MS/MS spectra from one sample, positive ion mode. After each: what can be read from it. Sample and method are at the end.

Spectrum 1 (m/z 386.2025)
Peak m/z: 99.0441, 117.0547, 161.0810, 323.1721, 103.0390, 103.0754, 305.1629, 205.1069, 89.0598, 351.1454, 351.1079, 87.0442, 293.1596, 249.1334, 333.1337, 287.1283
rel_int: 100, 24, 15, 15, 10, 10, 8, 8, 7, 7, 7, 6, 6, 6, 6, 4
assignment: C5H7O2+, C5H9O3+, C7H13O4+, -, C4H7O3+, C5H11O2+, -, C9H17O5+ loss of C6H15NO5, C4H9O2+, -, -, C4H7O2+, C13H25O7+ loss of C2H7NO3, C11H21O6+ loss of C4H11NO4, -, -
Best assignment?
Likely formula C15H28O10 ([M+NH4]+, ion C15H32NO10+). Estimated probability 0.94. Observed at 3.7 min.

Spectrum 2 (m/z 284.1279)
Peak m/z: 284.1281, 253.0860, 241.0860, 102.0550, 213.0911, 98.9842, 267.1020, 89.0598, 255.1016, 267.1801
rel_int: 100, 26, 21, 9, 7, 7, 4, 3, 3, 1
assignment: C17H18NO3+ precursor, C16H13O3+ loss of CH5N, C15H13O3+ loss of C2H5N, C4H8NO2+ loss of C13H10O, C14H13O2+ loss of C3H5NO, -, C17H15O3+ loss of NH3, -, C16H15O3+ loss of CH3N, -
Which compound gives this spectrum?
The ion is C17H18NO3+. Estimated probability 0.94. Observed at 3.6 min.

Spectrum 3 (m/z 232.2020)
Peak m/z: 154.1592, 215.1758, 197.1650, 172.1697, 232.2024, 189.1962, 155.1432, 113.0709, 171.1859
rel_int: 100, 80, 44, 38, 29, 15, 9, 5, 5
assignment: C10H20N+ loss of CH6N2O2, C11H23N2O2+ loss of NH3, C11H21N2O+ loss of H2O + NH3, C10H22NO+ loss of CH4N2O, C11H26N3O2+ precursor, C10H25N2O+ loss of HNCO, C10H19O+ loss of CH7N3O, C5H9N2O+ loss of C6H17NO, C10H23N2+ loss of CH3NO2
Annotation?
Likely formula C11H25N3O2 ([M+H]+, ion C11H26N3O2+). Estimated probability 0.77. Observed at 3.3 min.

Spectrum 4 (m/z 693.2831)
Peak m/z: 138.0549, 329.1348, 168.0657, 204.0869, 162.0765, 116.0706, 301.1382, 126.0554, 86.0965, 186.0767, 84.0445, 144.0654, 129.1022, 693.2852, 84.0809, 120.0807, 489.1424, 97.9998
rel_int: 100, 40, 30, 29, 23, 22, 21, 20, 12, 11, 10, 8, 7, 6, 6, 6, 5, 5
assignment: C7H8NO2+, C14H21N2O7+, C8H10NO3+, C8H14NO5+, C6H12NO4+, C5H10NO2+, -, C6H8NO2+, C5H12N+, C8H12NO4+, C4H6NO+, C6H10NO3+, C6H13N2O+, C28H45N4O16+ precursor, C5H10N+, C8H10N+, -, -
Annotation?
The ion is C28H45N4O16+. Class: Carboxylic acids and derivatives. Estimated probability 1.00. Observed at 3.5 min.

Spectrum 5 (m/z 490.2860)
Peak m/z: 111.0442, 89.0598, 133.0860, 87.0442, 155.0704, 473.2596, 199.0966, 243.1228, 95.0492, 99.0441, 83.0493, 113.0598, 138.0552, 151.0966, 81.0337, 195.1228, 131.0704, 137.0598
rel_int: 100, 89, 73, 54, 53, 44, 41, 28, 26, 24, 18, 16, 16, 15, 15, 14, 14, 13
assignment: C6H7O2+, C4H9O2+, C6H13O3+, C4H7O2+, C8H11O3+, C20H41O12+ loss of NH3, C10H15O4+, C12H19O5+, C6H7O+, C5H7O2+, C5H7O+, C6H9O2+, -, C6H15O4+, C5H5O+, C8H19O5+, C6H11O3+, C8H9O2+
What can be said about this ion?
Likely formula C20H40O12 ([M+NH4]+, ion C20H44NO12+). Class: Organooxygen compounds. Estimated probability 0.97. Observed at 3.3 min.

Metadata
Source given for the study: environmental samples
Acquired on: Q Exactive
Sample: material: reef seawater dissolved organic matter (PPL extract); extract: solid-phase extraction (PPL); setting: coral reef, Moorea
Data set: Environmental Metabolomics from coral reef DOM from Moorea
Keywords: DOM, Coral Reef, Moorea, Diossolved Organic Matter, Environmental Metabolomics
